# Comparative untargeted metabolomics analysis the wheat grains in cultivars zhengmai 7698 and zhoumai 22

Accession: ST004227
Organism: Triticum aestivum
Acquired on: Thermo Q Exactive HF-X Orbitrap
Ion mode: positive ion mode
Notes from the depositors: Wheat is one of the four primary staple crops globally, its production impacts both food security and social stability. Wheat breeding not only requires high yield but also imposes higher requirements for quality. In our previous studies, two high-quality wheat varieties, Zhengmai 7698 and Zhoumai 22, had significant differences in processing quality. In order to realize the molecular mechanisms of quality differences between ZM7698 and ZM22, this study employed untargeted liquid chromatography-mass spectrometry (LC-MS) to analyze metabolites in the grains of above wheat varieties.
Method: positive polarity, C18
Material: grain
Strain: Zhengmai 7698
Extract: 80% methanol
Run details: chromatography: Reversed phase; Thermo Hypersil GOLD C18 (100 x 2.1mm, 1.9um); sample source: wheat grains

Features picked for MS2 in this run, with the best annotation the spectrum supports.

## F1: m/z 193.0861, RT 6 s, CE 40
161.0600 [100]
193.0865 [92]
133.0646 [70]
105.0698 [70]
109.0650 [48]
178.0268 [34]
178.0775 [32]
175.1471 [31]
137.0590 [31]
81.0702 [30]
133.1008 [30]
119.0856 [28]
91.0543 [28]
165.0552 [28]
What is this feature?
Ion formula C11H13O3+; adduct and structure open. Class: Phenols. Estimated probability 1.00.
Structure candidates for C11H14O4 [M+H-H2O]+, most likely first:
- Sinapyl alcohol, COc1cc(C=CCO)cc(OC)c1O (0.31)
- something else (0.69)
Peaks:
- 193.0865 C11H13O3+ (precursor)
- 165.0552 C9H9O3+ (loss of C2H4)
- 161.0600 C10H9O2+ (loss of CH4O)
- 133.0646 C9H9O+ (loss of C2H4O2)
- 119.0856 C9H11+ (loss of C2H2O3)
- 109.0650 C7H9O+ (loss of C4H4O2)
- 105.0698 C8H9+ (loss of C3H4O3)
- 91.0543 C7H7+
- 81.0702 C6H9+

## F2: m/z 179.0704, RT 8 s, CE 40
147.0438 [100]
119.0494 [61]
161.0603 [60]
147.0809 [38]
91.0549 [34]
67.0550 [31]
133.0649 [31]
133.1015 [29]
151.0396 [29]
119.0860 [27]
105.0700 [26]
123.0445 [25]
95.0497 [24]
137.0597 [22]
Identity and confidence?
Formula C10H10O3, ion [M+H]+. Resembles Coniferyl aldehyde (COc1cc(C=CC=O)ccc1O) but not peak for peak; possibly an isomer. Class: Phenols.
Peaks:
- 161.0603 C10H9O2+ (loss of H2O)
- 151.0396 C8H7O3+ (loss of C2H4)
- 147.0438 C9H7O2+ (loss of CH4O)
- 137.0597 C8H9O2+ (loss of C2H2O)
- 133.0649 C9H9O+ (loss of CH2O2)
- 123.0445 C7H7O2+ (loss of C3H4O)
- 119.0494 C8H7O+ (loss of C2H4O2)
- 105.0700 C8H9+ (loss of C2H2O3)
- 95.0497 C6H7O+ (loss of C4H4O2)
- 91.0549 C7H7+ (loss of C3H4O3)
- 67.0550 C5H7+

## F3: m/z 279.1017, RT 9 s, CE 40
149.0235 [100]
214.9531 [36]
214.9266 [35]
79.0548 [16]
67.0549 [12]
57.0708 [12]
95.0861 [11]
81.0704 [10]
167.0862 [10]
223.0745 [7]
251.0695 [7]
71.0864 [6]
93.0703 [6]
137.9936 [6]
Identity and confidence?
Ion formula C18H15O3+; adduct and structure open. Estimated probability 0.98.
Peaks:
- 167.0862 C13H11+
- 149.0235 C8H5O3+
- 93.0703 C7H9+
- 81.0704 C6H9+
- 79.0548 C6H7+
- 67.0549 C5H7+

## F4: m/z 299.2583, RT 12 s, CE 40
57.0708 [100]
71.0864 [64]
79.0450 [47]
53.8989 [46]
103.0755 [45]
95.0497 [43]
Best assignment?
Ion formula C18H35O3+; adduct and structure open. Estimated probability 0.95.
Peaks:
- 103.0755 C5H11O2+
- 95.0497 C6H7O+
- 71.0864 C5H11+
- 57.0708 C4H9+

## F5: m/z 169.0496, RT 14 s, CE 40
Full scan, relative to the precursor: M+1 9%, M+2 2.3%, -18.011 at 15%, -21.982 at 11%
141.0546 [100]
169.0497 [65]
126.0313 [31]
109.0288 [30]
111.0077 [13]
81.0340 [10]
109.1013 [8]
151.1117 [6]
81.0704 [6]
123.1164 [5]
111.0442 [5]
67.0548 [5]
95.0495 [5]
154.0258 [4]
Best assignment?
Likely formula C8H8O4 ([M+H]+, ion C8H9O4+). Estimated probability 0.82.
Structure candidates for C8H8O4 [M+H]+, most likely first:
- 2,6-Dimethoxyquinone, COC1=CC(=O)C=C(OC)C1=O (0.30)
- 2,5-Dimethoxy-1,4-benzoquinone, COC1=CC(=O)C(OC)=CC1=O (0.17)
- 4,5-dimethoxycyclohexa-3,5-diene-1,2-dione, COC1=CC(=O)C(=O)C=C1OC (0.09)
- 3,5-dimethoxycyclohexa-3,5-diene-1,2-dione, COC1=CC(=O)C(=O)C(OC)=C1 (0.05)
- something else (0.39)
Peaks:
- 169.0497 C8H9O4+ (precursor)
- 141.0546 C7H9O3+ (loss of CO)
- 126.0313 C6H6O3+•
- 111.0442 C6H7O2+ (loss of C2H2O2)
- 111.0077 C5H3O3+ (loss of C3H6O)
- 109.0288 C6H5O2+ (loss of C2H4O2)
- 95.0495 C6H7O+ (loss of C2H2O3)
- 81.0704 C6H9+ (loss of C2O4)
- 81.0340 C5H5O+ (loss of C3H4O3)
- 67.0548 C5H7+

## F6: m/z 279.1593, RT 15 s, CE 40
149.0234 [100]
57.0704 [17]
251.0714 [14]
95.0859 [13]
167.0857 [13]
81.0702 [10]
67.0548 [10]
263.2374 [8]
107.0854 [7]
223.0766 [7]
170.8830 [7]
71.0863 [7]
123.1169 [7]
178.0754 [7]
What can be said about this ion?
Ion formula C16H23O4+; adduct and structure open. Class: Benzene and substituted derivatives. Estimated probability 1.00.
Structure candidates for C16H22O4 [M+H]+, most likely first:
- Dibutyl phthalate, CCCCOC(=O)c1ccccc1C(=O)OCCCC (0.17)
- Diisobutyl phthalate, CC(C)COC(=O)c1ccccc1C(=O)OCC(C)C (0.06)
- MEHP, CCCCC(CC)COC(=O)c1ccccc1C(=O)O (0.05)
- Octyl hydrogen phthalate, CCCCCCCCOC(=O)c1ccccc1C(=O)O (0.04)
- something else (0.68)
Peaks:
- 167.0857 C13H11+
- 149.0234 C8H5O3+
- 123.1169 C9H15+
- 107.0854 C8H11+
- 95.0859 C7H11+
- 81.0702 C6H9+
- 71.0863 C5H11+
- 67.0548 C5H7+
- 57.0704 C4H9+

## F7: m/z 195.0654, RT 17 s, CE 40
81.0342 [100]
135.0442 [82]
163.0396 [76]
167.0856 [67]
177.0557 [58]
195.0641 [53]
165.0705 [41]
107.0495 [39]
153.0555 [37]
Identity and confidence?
Ion formula C10H11O4+; adduct and structure open. Estimated probability 1.00.
Structure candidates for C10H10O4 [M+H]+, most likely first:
- Methyl 2,5-dihydroxycinnamate, COC(=O)C=Cc1cc(O)ccc1O (0.35)
- something else (0.65)
Peaks:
- 195.0641 C10H11O4+ (precursor)
- 177.0557 C10H9O3+ (loss of H2O)
- 163.0396 C9H7O3+ (loss of CH4O)
- 153.0555 C8H9O3+ (loss of C2H2O)
- 135.0442 C8H7O2+ (loss of C2H4O2)
- 107.0495 C7H7O+ (loss of C3H4O3)
- 81.0342 C5H5O+

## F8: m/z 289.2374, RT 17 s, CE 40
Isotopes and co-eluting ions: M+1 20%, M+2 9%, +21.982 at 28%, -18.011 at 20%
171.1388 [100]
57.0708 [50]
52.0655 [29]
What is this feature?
Ion formula C16H33O4+; adduct and structure open. Estimated probability 0.93.
Structure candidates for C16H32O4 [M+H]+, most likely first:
- 2-(2-butoxyethoxy)ethyl octanoate, CCCCCCCC(=O)OCCOCCOCCCC (0.28)
- 2-(2-butoxyethoxy)ethyl 2-ethyl-4-methylpentanoate, CCCCOCCOCCOC(=O)C(CC)CC(C)C (0.05)
- something else (0.67)
Peaks:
- 171.1388 C10H19O2+
- 57.0708 C4H9+

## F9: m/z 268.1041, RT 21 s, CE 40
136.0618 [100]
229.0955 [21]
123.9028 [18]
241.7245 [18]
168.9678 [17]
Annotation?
Ion formula C10H14N5O4+; adduct and structure open. Estimated probability 0.92.
Structure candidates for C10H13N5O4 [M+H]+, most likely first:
- Adenosine, Nc1ncnc2c1ncn2C1OC(CO)C(O)C1O (0.30)
- 2-(hydroxymethyl)-5-(2-imino-1H-purin-9-yl)oxolane-3,4-diol, N=c1nc2c(c[nH]1)ncn2C1OC(CO)C(O)C1O (0.06)
- something else (0.64)
Peaks:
- 136.0618 C5H6N5+

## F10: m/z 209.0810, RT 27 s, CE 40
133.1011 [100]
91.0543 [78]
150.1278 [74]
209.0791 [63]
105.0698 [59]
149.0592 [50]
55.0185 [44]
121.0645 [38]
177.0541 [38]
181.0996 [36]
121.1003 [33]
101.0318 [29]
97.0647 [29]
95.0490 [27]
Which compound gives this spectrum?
Ion formula C11H13O4+; adduct and structure open. Estimated probability 0.92.
Structure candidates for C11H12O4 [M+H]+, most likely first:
- Sinapaldehyde, COc1cc(C=CC=O)cc(OC)c1O (0.06)
- Methyl ferulate, COC(=O)C=Cc1ccc(O)c(OC)c1 (0.05)
- something else (0.89)
Peaks:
- 209.0791 C11H13O4+ (precursor)
- 177.0541 C10H9O3+ (loss of CH4O)
- 149.0592 C9H9O2+ (loss of C2H4O2)
- 121.0645 C8H9O+ (loss of C3H4O3)
- 105.0698 C8H9+
- 97.0647 C6H9O+
- 95.0490 C6H7O+
- 91.0543 C7H7+
- 55.0185 C3H3O+

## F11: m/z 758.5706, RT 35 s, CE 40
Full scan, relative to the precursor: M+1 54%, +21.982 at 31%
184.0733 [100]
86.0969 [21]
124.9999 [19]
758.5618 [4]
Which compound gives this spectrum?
phosphatidylcholine; PC 34:2; C42H80NO8P; [M+H]+.
Peaks:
- 184.0733 C5H15NO4P+
- 124.9999 C2H6O4P+
- 86.0969 C5H12N+

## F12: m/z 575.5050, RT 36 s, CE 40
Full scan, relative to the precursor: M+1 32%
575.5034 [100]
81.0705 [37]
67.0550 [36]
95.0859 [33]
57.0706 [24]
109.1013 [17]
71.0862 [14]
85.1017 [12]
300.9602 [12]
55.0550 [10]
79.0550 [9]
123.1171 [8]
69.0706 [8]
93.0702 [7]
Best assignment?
Likely formula C37H68O5 ([M+H-H2O]+, ion C37H67O4+). Class: Glycerolipids. Estimated probability 0.91.
Peaks:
- 575.5034 C37H67O4+ (precursor)
- 123.1171 C9H15+
- 109.1013 C8H13+
- 95.0859 C7H11+
- 93.0702 C7H9+
- 85.1017 C6H13+
- 81.0705 C6H9+
- 79.0550 C6H7+
- 71.0862 C5H11+
- 69.0706 C5H9+
- 67.0550 C5H7+
- 57.0706 C4H9+
- 55.0550 C4H7+

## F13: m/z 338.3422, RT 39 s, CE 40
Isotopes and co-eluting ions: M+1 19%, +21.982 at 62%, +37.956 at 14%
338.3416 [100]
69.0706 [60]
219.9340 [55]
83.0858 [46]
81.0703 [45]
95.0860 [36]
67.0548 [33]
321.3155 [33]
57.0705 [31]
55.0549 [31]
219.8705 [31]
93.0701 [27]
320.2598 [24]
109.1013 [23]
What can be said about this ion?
Ion formula C22H44NO+; adduct and structure open. Class: Fatty Acyls. Estimated probability 1.00.
Peaks:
- 338.3416 C22H44NO+ (precursor)
- 321.3155 C22H41O+ (loss of NH3)
- 109.1013 C8H13+
- 95.0860 C7H11+
- 93.0701 C7H9+
- 83.0858 C6H11+
- 81.0703 C6H9+
- 69.0706 C5H9+
- 67.0548 C5H7+
- 57.0705 C4H9+
- 55.0549 C4H7+

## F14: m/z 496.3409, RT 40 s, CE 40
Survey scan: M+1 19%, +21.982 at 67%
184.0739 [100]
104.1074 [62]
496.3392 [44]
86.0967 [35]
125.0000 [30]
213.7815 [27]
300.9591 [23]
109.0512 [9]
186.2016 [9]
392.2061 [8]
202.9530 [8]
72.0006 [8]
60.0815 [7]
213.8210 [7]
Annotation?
[M+H]+ of LPC 16:0, C24H50NO7P (rule-based lipid annotation).
Peaks:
- 496.3392 C24H51NO7P+ (precursor)
- 184.0739 C5H15NO4P+
- 125.0000 C2H6O4P+
- 104.1074 C5H14NO+
- 86.0967 C5H12N+
- 60.0815 C3H10N+

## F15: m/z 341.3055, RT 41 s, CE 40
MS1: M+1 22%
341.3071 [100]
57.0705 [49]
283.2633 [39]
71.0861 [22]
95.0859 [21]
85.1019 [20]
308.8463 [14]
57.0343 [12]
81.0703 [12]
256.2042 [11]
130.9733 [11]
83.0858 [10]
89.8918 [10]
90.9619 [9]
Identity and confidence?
Ion formula C21H41O3+; adduct and structure open. Class: Glycerolipids. Estimated probability 0.99.
Peaks:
- 341.3071 C21H41O3+ (precursor)
- 283.2633 C18H35O2+ (loss of C3H6O)
- 95.0859 C7H11+
- 85.1019 C6H13+
- 83.0858 C6H11+
- 81.0703 C6H9+
- 71.0861 C5H11+
- 57.0705 C4H9+
- 57.0343 C3H5O+

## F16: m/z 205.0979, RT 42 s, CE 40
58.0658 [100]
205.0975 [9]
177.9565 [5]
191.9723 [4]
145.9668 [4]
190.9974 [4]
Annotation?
Ion formula C11H13N2O2+; adduct and structure open. Estimated probability 0.95.
Peaks:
- 205.0975 C11H13N2O2+ (precursor)
- 58.0658 C3H8N+

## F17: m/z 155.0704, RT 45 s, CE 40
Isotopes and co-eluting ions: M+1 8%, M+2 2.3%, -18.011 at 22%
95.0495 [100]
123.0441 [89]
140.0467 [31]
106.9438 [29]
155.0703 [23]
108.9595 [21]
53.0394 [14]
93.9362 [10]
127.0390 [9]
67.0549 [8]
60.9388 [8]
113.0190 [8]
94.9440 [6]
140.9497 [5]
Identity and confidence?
Ion formula C8H11O3+; adduct and structure open. Possibly formed in the source. Estimated probability 1.00.
Peaks:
- 155.0703 C8H11O3+ (precursor)
- 140.0467 C7H8O3+•
- 127.0390 C6H7O3+ (loss of C2H4)
- 123.0441 C7H7O2+ (loss of CH4O)
- 95.0495 C6H7O+ (loss of C2H4O2)
- 67.0549 C5H7+ (loss of C3H4O3)
- 53.0394 C4H5+

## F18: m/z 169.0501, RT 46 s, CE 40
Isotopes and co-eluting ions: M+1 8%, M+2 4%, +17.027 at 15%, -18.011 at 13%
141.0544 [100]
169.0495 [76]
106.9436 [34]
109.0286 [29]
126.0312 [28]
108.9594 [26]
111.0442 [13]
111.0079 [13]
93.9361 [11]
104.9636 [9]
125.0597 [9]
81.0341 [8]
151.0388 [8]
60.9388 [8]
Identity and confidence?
Ion formula C8H9O4+; adduct and structure open. Estimated probability 0.92.
Peaks:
- 169.0495 C8H9O4+ (precursor)
- 151.0388 C8H7O3+ (loss of H2O)
- 141.0544 C7H9O3+ (loss of CO)
- 126.0312 C6H6O3+•
- 125.0597 C7H9O2+ (loss of CO2)
- 111.0442 C6H7O2+ (loss of C2H2O2)
- 111.0079 C5H3O3+ (loss of C3H6O)
- 109.0286 C6H5O2+ (loss of C2H4O2)
- 81.0341 C5H5O+ (loss of C3H4O3)

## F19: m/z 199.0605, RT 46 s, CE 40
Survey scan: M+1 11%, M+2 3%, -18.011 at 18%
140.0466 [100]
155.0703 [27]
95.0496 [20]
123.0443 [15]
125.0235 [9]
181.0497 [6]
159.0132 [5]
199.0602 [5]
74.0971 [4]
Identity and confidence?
Level 2: Syringic acid | C9H10O5 | [M+H]+ | COc1cc(C(=O)O)cc(OC)c1O. Belongs to Benzenoids > Benzene and substituted derivatives.
Peaks:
- 199.0602 C9H11O5+ (precursor)
- 181.0497 C9H9O4+ (loss of H2O)
- 155.0703 C8H11O3+ (loss of CO2)
- 140.0466 C7H8O3+•
- 125.0235 C6H5O3+ (loss of C3H6O2)
- 123.0443 C7H7O2+ (loss of C2H4O3)
- 95.0496 C6H7O+

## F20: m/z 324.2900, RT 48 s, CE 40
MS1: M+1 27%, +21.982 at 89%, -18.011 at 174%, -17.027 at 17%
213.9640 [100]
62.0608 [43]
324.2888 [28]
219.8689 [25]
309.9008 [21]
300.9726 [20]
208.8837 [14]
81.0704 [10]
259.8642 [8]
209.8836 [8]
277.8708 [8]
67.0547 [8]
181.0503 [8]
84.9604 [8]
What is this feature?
Fragments are those of a N-acylethanolamine. Mass fits NAE 18:2, C20H37NO2, as [M+H]+.
Peaks:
- 324.2888 C20H38NO2+ (precursor)
- 81.0704 C6H9+
- 67.0547 C5H7+
- 62.0608 C2H8NO+
